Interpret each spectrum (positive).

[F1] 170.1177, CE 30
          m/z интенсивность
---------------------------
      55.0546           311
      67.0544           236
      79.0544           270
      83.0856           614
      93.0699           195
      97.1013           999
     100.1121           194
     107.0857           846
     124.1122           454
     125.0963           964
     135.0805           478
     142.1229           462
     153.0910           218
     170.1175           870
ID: The ion is C9H16NO2+. Confidence 1.00. Elutes at 741 s.
Fragment ions: 55.0546 C4H7+; 67.0544 C5H7+; 79.0544 C6H7+; 83.0856 C6H11+; 93.0699 C7H9+; 97.1013 C7H13+; 100.1121 C6H14N+; 107.0857 C8H11+; 124.1122 C8H14N+; 125.0963 C8H13O+; 135.0805 C9H11O+; 142.1229 C8H16NO+; 153.0910 C9H13O2+; 170.1175 precursor

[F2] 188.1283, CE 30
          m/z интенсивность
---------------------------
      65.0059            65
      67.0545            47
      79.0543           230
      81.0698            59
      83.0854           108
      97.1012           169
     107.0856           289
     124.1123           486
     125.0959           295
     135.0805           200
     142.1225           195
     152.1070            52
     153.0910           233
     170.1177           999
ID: Likely formula C9H17NO3 ([M+H]+, ion C9H18NO3+). Confidence 0.97. Elutes at 743 s.
Possible structures for C9H17NO3 [M+H]+ (probability): 9-amino-9-oxononanoic acid, NC(=O)CCCCCCCC(=O)O (0.32); 8-amino-7-oxononanoic acid, CC(N)C(=O)CCCCCC(=O)O (0.07); 8-amino-2-methyl-8-oxooctanoic acid, CC(CCCCCC(N)=O)C(=O)O (0.05); something else (0.56)
Fragment ions: 67.0545 C5H7+; 79.0543 C6H7+; 81.0698 C6H9+; 83.0854 C6H11+; 97.1012 C7H13+; 107.0856 C8H11+; 124.1123 C8H14N+; 125.0959 C8H13O+; 135.0805 C9H11O+; 142.1225 C8H16NO+; 152.1070 C9H14NO+; 153.0910 C9H13O2+; 170.1177 C9H16NO2+

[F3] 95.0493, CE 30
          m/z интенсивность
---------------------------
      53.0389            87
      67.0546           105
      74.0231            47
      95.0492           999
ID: The ion is C6H7O+. Possibly formed in the source. Confidence 1.00. Elutes at 741 s.
Fragment ions: 53.0389 C4H5+; 67.0546 C5H7+; 95.0492 precursor

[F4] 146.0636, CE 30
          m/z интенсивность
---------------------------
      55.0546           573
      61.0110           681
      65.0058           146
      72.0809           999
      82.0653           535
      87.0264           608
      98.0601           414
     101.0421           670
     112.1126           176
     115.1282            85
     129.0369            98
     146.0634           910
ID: The ion is C6H12NOS+. Confidence 1.00. Elutes at 743 s.
Fragment ions: 55.0546 C4H7+; 61.0110 C2H5S+; 65.0058 CH5OS+; 72.0809 C4H10N+; 82.0653 C5H8N+; 87.0264 C4H7S+; 98.0601 C5H8NO+; 101.0421 C5H9S+; 129.0369 C6H9OS+; 146.0634 precursor

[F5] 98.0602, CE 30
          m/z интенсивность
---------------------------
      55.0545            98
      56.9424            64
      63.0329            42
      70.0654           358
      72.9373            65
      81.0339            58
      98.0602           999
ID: The ion is C5H8NO+. Possibly formed in the source. Confidence 1.00. Elutes at 742 s.
Fragment ions: 55.0545 C4H7+; 70.0654 C4H8N+; 81.0339 C5H5O+; 98.0602 precursor

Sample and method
Species: Arabidopsis thaliana
Acquired on: Thermo Q Exactive HF hybrid Orbitrap
Sample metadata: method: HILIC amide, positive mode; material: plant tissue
Title: Arabidopsis Nit1 knockout metabolomics
Accession: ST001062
